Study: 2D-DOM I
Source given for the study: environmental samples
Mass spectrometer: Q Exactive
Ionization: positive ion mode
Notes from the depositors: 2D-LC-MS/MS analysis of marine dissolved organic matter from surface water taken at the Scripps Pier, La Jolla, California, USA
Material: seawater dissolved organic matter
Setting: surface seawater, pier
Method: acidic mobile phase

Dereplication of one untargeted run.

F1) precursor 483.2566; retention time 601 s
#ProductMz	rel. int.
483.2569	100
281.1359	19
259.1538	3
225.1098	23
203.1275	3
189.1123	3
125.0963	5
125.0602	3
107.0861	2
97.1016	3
C23H40NaO9+; most likely C23H40O9 as [M+Na]+. No structure assigned.
Peak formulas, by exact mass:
  97.1016 C7H13+
  107.0861 C8H11+
  125.0602 C7H9O2+
  125.0963 C8H13O+
  189.1123 C9H17O4+
  203.1275 C10H19O4+
  225.1098 C10H18NaO4+
  259.1538 C13H23O5+
  281.1359 C13H22NaO5+
  483.2569 C23H40NaO9+ (precursor)

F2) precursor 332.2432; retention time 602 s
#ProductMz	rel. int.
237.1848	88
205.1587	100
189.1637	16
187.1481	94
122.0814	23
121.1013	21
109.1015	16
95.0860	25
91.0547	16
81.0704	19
Composition C17H34NO5+; not identified further.
Peak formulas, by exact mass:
  81.0704 C6H9+
  91.0547 C7H7+
  95.0860 C7H11+
  109.1015 C8H13+
  121.1013 C9H13+
  187.1481 C14H19+
  189.1637 C14H21+
  205.1587 C14H21O+
  237.1848 C15H25O2+ (C2H9NO3 lost)

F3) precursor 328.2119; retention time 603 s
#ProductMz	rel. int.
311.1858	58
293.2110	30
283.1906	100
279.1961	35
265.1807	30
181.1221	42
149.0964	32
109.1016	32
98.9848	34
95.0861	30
Composition C17H30NO5+; not identified further.
Peak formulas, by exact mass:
  95.0861 C7H11+
  109.1016 C8H13+
  149.0964 C10H13O+
  181.1221 C11H17O2+
  265.1807 C16H25O3+ (CH5NO2 lost)
  283.1906 C16H27O4+ (CH3NO lost)
  311.1858 C17H27O5+ (NH3 lost)

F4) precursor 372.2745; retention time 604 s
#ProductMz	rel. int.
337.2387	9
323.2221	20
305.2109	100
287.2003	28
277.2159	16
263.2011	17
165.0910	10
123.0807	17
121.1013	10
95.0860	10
C20H38NO5+; most likely C20H34O5 as [M+NH4]+. No structure assigned.
Peak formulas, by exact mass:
  95.0860 C7H11+
  121.1013 C9H13+
  123.0807 C8H11O+
  165.0910 C10H13O2+
  263.2011 C17H27O2+
  277.2159 C18H29O2+ (C2H9NO3 lost)
  287.2003 C19H27O2+ (CH11NO3 lost)
  305.2109 C19H29O3+ (CH9NO2 lost)
  323.2221 C19H31O4+ (CH7NO lost)
  337.2387 C20H33O4+ (H2O + NH3 lost)

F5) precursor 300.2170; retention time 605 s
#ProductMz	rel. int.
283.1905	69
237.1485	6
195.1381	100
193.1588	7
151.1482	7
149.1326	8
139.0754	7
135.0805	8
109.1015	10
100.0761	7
Composition C16H30NO4+; not identified further.
Peak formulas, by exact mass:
  109.1015 C8H13+
  135.0805 C9H11O+
  139.0754 C8H11O2+
  149.1326 C11H17+
  151.1482 C11H19+
  193.1588 C13H21O+
  195.1381 C12H19O2+
  237.1485 C14H21O3+ (C2H9NO lost)
  283.1905 C16H27O4+ (NH3 lost)

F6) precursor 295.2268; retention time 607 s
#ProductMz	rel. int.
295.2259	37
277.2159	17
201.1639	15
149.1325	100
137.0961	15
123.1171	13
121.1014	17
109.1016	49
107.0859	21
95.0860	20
Composition C18H31O3+; not identified further.
Peak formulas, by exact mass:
  95.0860 C7H11+
  107.0859 C8H11+
  109.1016 C8H13+
  121.1014 C9H13+
  123.1171 C9H15+
  137.0961 C9H13O+
  149.1325 C11H17+
  201.1639 C15H21+ (C3H10O3 lost)
  277.2159 C18H29O2+ (H2O lost)
  295.2259 C18H31O3+ (precursor)

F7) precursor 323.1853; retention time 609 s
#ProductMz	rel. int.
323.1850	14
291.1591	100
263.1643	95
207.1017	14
C18H27O5+; most likely C18H26O5 as [M+H]+. No structure assigned.
Peak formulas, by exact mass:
  207.1017 C12H15O3+
  263.1643 C16H23O3+ (C2H4O2 lost)
  291.1591 C17H23O4+ (CH4O lost)
  323.1850 C18H27O5+ (precursor)

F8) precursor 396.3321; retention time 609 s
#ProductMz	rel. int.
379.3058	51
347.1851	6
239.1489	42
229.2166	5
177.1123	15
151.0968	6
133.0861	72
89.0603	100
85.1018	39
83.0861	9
C20H46NO6+; most likely C20H42O6 as [M+NH4]+. No structure assigned.
Chance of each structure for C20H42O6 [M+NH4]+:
  2-[2-[2-[2-(2-decoxyethoxy)ethoxy]ethoxy]ethoxy]ethanol, CCCCCCCCCCOCCOCCOCCOCCOCCO 52%
  CCCCC(C)CCCCOCCOCCOCCOCCOCCO 6%
  CCCCCCC(C)CCOCCOCCOCCOCCOCCO 5%
  CC(C)CCCCCCCOCCOCCOCCOCCOCCO 4%
  CCCCCC(C)CCCOCCOCCOCCOCCOCCO 4%
  none of these 29%
Peak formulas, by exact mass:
  83.0861 C6H11+
  85.1018 C6H13+
  89.0603 C4H9O2+
  133.0861 C6H13O3+
  151.0968 C6H15O4+
  177.1123 C8H17O4+
  239.1489 C10H23O6+
  379.3058 C20H43O6+ (NH3 lost)

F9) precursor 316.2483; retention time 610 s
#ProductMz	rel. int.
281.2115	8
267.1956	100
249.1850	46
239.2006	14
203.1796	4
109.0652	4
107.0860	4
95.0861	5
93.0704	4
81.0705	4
Composition C17H34NO4+; not identified further.
Peak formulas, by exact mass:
  81.0705 C6H9+
  95.0861 C7H11+
  109.0652 C7H9O+
  239.2006 C15H27O2+ (C2H7NO2 lost)
  249.1850 C16H25O2+ (CH9NO2 lost)
  267.1956 C16H27O3+ (CH7NO lost)
  281.2115 C17H29O3+ (H2O + NH3 lost)

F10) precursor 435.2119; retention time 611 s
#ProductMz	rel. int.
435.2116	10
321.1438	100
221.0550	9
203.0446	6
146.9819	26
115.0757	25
C18H37NaO8P+; most likely C18H37O8P as [M+Na]+. No structure assigned.
Chance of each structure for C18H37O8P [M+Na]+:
  bis(2-butoxyethyl) 2-(4-oxobutoxy)ethyl phosphate, CCCCOCCOP(=O)(OCCOCCCC)OCCOCCCC=O 11%
  CCCCOCCOP(=O)(OCCOCCCC)OCCOC(=O)CCC (in silico) 8%
  CCCCOCCOP(=O)(OCCOCCCC)OCCOC(=O)C(C)C (in silico) 3%
  none of these 78%
Peak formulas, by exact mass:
  115.0757 C6H11O2+
  146.9819 C2H5NaO4P+
  203.0446 C6H13NaO4P+
  221.0550 C6H15NaO5P+
  321.1438 C12H27NaO6P+
  435.2116 C18H37NaO8P+ (precursor)

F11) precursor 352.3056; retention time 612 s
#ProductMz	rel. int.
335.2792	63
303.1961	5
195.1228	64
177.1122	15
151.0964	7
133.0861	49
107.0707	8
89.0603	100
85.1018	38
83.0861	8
C18H42NO5+; most likely C18H38O5 as [M+NH4]+. No structure assigned. Class: Organooxygen compounds.
Chance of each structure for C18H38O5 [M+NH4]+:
  2-[2-[2-(2-decoxyethoxy)ethoxy]ethoxy]ethanol, CCCCCCCCCCOCCOCCOCCOCCO 37%
  2-[2-[2-[2-(8-methylnonoxy)ethoxy]ethoxy]ethoxy]ethanol, CC(C)CCCCCCCOCCOCCOCCOCCO 5%
  none of these 58%
Peak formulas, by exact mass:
  83.0861 C6H11+
  85.1018 C6H13+
  107.0707 C4H11O3+
  151.0964 C6H15O4+
  195.1228 C8H19O5+
  335.2792 C18H39O5+ (NH3 lost)

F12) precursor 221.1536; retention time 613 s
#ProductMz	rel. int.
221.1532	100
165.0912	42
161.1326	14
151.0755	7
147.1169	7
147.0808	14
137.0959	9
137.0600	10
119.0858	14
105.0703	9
Composition C14H21O2+; not identified further.
Peak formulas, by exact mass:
  105.0703 C8H9+
  119.0858 C9H11+
  137.0600 C8H9O2+ (C6H12 lost)
  137.0959 C9H13O+ (C5H8O lost)
  147.0808 C10H11O+ (C4H10O lost)
  147.1169 C11H15+ (C3H6O2 lost)
  151.0755 C9H11O2+ (C5H10 lost)
  161.1326 C12H17+ (C2H4O2 lost)
  165.0912 C10H13O2+ (C4H8 lost)
  221.1532 C14H21O2+ (precursor)

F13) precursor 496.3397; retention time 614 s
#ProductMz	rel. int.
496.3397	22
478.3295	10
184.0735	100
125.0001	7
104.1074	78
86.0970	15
LPC 16:0, C24H50NO7P, [M+H]+; lysophosphatidylcholine by its class-specific fragments. Branching and the place of the chain on the backbone are not determined.
Peak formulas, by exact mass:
  86.0970 C5H12N+
  104.1074 C5H14NO+
  125.0001 C2H6O4P+
  184.0735 C5H15NO4P+
  478.3295 C24H49NO6P+ (H2O lost)
  496.3397 C24H51NO7P+ (precursor)

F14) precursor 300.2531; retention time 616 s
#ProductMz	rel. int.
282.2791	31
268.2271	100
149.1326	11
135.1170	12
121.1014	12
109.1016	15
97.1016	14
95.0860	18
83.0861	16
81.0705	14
C17H34NO3+; most likely C17H33NO3 as [M+H]+. No structure assigned.
Peak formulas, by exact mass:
  81.0705 C6H9+
  83.0861 C6H11+
  95.0860 C7H11+
  97.1016 C7H13+
  109.1016 C8H13+
  121.1014 C9H13+
  135.1170 C10H15+
  149.1326 C11H17+
  268.2271 C16H30NO2+ (CH4O lost)

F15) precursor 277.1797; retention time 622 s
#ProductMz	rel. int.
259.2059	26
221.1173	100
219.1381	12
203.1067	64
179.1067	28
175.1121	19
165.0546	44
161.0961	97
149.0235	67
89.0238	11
Composition C17H25O3+; not identified further.
Peak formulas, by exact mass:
  89.0238 C3H5O3+
  149.0235 C8H5O3+
  161.0961 C11H13O+
  165.0546 C9H9O3+
  175.1121 C12H15O+
  179.1067 C11H15O2+ (C6H10O lost)
  203.1067 C13H15O2+ (C4H10O lost)
  219.1381 C14H19O2+ (C3H6O lost)
  221.1173 C13H17O3+ (C4H8 lost)

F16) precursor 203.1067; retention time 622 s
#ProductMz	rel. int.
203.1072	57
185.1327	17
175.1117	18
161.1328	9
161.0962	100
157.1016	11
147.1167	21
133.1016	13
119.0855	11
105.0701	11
Composition C13H15O2+; not identified further.
Peak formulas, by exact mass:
  105.0701 C8H9+ (C5H6O2 lost)
  119.0855 C9H11+ (C4H4O2 lost)
  133.1016 C10H13+ (C3H2O2 lost)
  147.1167 C11H15+ (C2O2 lost)
  157.1016 C12H13+ (CH2O2 lost)
  161.0962 C11H13O+ (C2H2O lost)
  175.1117 C12H15O+ (CO lost)
  203.1072 C13H15O2+ (precursor)

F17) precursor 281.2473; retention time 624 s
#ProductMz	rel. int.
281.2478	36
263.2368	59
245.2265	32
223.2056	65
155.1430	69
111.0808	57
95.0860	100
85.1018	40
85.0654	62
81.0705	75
Composition C18H33O2+; not identified further. Class: Fatty Acyls.
Peak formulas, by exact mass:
  81.0705 C6H9+
  85.0654 C5H9O+
  85.1018 C6H13+
  95.0860 C7H11+
  111.0808 C7H11O+
  155.1430 C10H19O+
  223.2056 C15H27O+ (C3H6O lost)
  245.2265 C18H29+ (2 H2O lost)
  263.2368 C18H31O+ (H2O lost)
  281.2478 C18H33O2+ (precursor)

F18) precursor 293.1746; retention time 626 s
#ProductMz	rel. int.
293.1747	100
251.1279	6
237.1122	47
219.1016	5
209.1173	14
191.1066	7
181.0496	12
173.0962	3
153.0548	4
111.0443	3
Composition C17H25O4+; not identified further.
Peak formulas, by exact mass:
  111.0443 C6H7O2+
  153.0548 C8H9O3+
  173.0962 C12H13O+
  181.0496 C9H9O4+
  191.1066 C12H15O2+
  209.1173 C12H17O3+ (C5H8O lost)
  219.1016 C13H15O3+ (C4H10O lost)
  237.1122 C13H17O4+ (C4H8 lost)
  251.1279 C14H19O4+ (C3H6 lost)
  293.1747 C17H25O4+ (precursor)

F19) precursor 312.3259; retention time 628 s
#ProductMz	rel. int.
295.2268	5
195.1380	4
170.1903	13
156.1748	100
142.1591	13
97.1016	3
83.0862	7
Composition C20H42NO+; not identified further.
Peak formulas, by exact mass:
  83.0862 C6H11+
  142.1591 C9H20N+
  156.1748 C10H22N+
  170.1903 C11H24N+

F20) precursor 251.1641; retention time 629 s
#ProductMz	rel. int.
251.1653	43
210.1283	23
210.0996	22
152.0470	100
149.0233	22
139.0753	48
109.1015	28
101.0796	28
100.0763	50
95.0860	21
Composition C15H23O3+; not identified further.
Peak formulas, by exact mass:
  95.0860 C7H11+
  109.1015 C8H13+
  139.0753 C8H11O2+
  152.0470 C8H8O3+•
  251.1653 C15H23O3+ (precursor)

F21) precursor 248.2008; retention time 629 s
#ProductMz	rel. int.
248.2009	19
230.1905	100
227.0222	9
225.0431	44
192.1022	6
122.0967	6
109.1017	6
C16H26NO+; most likely C16H25NO as [M+H]+. No structure assigned.
Peak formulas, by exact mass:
  109.1017 C8H13+
  122.0967 C8H12N+
  230.1905 C16H24N+ (H2O lost)
  248.2009 C16H26NO+ (precursor)

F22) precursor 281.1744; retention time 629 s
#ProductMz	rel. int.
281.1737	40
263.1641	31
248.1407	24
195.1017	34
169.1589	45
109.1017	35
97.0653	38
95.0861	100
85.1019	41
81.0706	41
Composition C16H25O4+; not identified further.
Peak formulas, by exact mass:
  81.0706 C6H9+
  85.1019 C6H13+
  95.0861 C7H11+
  97.0653 C6H9O+
  109.1017 C8H13+
  169.1589 C11H21O+
  195.1017 C11H15O3+ (C5H10O lost)
  248.1407 C15H20O3+•
  263.1641 C16H23O3+ (H2O lost)
  281.1737 C16H25O4+ (precursor)

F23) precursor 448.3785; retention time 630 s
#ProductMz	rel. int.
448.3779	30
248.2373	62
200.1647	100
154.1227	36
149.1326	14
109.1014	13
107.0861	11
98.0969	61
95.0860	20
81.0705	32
Tentative composition C28H50NO3+. Class: Steroids and steroid derivatives.
Peak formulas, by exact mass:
  81.0705 C6H9+
  95.0860 C7H11+
  98.0969 C6H12N+
  107.0861 C8H11+
  109.1014 C8H13+
  149.1326 C11H17+
  154.1227 C9H16NO+
  200.1647 C11H22NO2+
  248.2373 C17H30N+
  448.3779 C28H50NO3+ (precursor)

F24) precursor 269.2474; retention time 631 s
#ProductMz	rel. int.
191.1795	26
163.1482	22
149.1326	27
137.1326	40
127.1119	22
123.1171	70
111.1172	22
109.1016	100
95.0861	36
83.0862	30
C17H33O2+; most likely C17H32O2 as [M+H]+. No structure assigned.
Peak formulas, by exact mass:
  83.0862 C6H11+
  95.0861 C7H11+
  109.1016 C8H13+
  111.1172 C8H15+
  123.1171 C9H15+
  127.1119 C8H15O+
  137.1326 C10H17+
  191.1795 C14H23+ (C3H10O2 lost)

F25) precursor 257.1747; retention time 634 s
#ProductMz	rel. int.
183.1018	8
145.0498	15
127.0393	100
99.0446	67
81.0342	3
C14H25O4+; most likely C14H24O4 as [M+H]+. No structure assigned.
Peak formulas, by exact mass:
  99.0446 C5H7O2+
  127.0393 C6H7O3+
  145.0498 C6H9O4+
  183.1018 C10H15O3+ (C4H10O lost)

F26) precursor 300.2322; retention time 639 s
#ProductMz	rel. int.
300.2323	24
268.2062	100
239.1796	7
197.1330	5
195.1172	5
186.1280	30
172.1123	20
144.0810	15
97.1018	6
Composition C20H30NO+; not identified further.
Peak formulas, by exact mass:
  97.1018 C7H13+
  144.0810 C10H10N+
  172.1123 C12H14N+
  186.1280 C13H16N+
  197.1330 C15H17+
  239.1796 C18H23+ (C2H7NO lost)
  268.2062 C19H26N+ (CH4O lost)
  300.2323 C20H30NO+ (precursor)

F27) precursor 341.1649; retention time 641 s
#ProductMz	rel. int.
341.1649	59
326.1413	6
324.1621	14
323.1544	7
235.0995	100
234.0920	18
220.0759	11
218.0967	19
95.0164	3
Composition C23H21N2O+; not identified further.
Peak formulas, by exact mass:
  218.0967 C16H12N+
  220.0759 C15H10NO+
  234.0920 C16H12NO+
  235.0995 C16H13NO+•
  323.1544 C23H19N2+ (H2O lost)
  324.1621 C23H20N2+•
  341.1649 C23H21N2O+ (precursor)

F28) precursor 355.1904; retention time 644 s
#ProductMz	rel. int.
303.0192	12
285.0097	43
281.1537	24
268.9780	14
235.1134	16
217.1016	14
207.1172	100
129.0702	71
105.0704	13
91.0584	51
C22H27O4+; most likely C22H26O4 as [M+H]+. No structure assigned.
Chance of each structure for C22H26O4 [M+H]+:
  CCOC(=O)C(CCC(C(=O)OCC)c1ccccc1)c1ccccc1 (in silico) 10%
  none of these 90%
Peak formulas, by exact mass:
  105.0704 C8H9+
  129.0702 C10H9+
  207.1172 C16H15+
  281.1537 C19H21O2+ (C3H6O2 lost)

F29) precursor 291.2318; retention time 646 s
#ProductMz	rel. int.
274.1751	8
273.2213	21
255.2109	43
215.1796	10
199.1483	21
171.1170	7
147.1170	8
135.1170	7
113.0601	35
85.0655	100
Composition C19H31O2+; not identified further.
Peak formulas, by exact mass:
  85.0655 C5H9O+
  113.0601 C6H9O2+
  135.1170 C10H15+
  147.1170 C11H15+
  215.1796 C16H23+ (C3H8O2 lost)
  255.2109 C19H27+ (2 H2O lost)
  273.2213 C19H29O+ (H2O lost)

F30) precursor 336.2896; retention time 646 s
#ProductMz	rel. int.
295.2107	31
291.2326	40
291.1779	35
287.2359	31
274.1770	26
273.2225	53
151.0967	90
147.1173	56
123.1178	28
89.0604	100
Composition C21H38NO2+; not identified further.
Peak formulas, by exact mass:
  123.1178 C9H15+
  147.1173 C11H15+
  273.2225 C19H29O+ (C2H9NO lost)
  291.2326 C19H31O2+ (C2H7N lost)

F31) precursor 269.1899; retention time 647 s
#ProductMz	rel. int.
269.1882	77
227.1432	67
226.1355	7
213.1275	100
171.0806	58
Not annotated.

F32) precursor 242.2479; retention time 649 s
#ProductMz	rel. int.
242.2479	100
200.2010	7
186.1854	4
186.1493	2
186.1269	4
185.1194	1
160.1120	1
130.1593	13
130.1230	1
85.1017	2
Composition C15H32NO+; not identified further.
Peak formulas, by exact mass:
  85.1017 C6H13+
  130.1230 C7H16NO+
  130.1593 C8H20N+
  186.1854 C11H24NO+ (C4H8 lost)
  200.2010 C12H26NO+ (C3H6 lost)
  242.2479 C15H32NO+ (precursor)

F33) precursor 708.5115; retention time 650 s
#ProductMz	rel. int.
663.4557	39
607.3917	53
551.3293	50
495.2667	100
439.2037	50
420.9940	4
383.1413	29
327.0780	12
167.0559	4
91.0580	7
No confident match or formula.

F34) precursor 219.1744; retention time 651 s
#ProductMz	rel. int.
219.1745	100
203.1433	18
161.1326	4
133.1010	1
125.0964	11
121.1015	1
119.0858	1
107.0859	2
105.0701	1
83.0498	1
Composition C15H23O+; not identified further. Class: Benzene and substituted derivatives.
Peak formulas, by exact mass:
  83.0498 C5H7O+
  105.0701 C8H9+
  107.0859 C8H11+
  119.0858 C9H11+
  121.1015 C9H13+ (C6H10O lost)
  125.0964 C8H13O+ (C7H10 lost)
  133.1010 C10H13+ (C5H10O lost)
  161.1326 C12H17+ (C3H6O lost)
  203.1433 C14H19O+ (CH4 lost)
  219.1745 C15H23O+ (precursor)

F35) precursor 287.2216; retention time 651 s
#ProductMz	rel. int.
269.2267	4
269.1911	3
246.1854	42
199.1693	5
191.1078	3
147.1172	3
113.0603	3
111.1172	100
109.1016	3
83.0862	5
C16H31O4+; most likely C16H30O4 as [M+H]+. No structure assigned.
Chance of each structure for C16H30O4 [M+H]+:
  2,2,4-Trimethyl-1,3-pentadienol diisobutyrate, CC(C)C(=O)OCC(C)(C)C(OC(=O)C(C)C)C(C)C 47%
  2,4,4-trimethylpentane-1,3-diyl bis(2-methylpropanoate), CC(C)C(=O)OCC(C)C(OC(=O)C(C)C)C(C)(C)C 12%
  CC(COC(=O)C(C)C)CC(C)(C)COC(=O)C(C)C 4%
  (3-butanoyloxy-2,2,4-trimethylpentyl) butanoate, CCCC(=O)OCC(C)(C)C(OC(=O)CCC)C(C)C 4%
  none of these 33%
Peak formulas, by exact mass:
  83.0862 C6H11+
  111.1172 C8H15+
  199.1693 C12H23O2+ (C4H8O2 lost)

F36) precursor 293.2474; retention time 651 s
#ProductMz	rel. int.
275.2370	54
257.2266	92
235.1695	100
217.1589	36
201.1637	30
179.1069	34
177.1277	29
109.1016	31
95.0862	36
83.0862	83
C19H33O2+; most likely C19H32O2 as [M+H]+. No structure assigned.
Peak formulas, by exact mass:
  83.0862 C6H11+
  95.0862 C7H11+
  109.1016 C8H13+
  177.1277 C12H17O+
  179.1069 C11H15O2+
  235.1695 C15H23O2+ (C4H10 lost)
  257.2266 C19H29+ (2 H2O lost)
  275.2370 C19H31O+ (H2O lost)

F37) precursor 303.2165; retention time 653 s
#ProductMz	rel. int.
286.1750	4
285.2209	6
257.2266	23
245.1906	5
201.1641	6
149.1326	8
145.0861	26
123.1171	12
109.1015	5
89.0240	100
C16H31O5+; most likely C16H30O5 as [M+H]+. No structure assigned.
Peak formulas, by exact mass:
  89.0240 C3H5O3+
  109.1015 C8H13+
  123.1171 C9H15+
  145.0861 C7H13O3+
  149.1326 C11H17+
  201.1641 C15H21+

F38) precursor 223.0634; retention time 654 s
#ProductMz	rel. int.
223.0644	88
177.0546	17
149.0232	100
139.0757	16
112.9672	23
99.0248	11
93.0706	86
Not annotated.
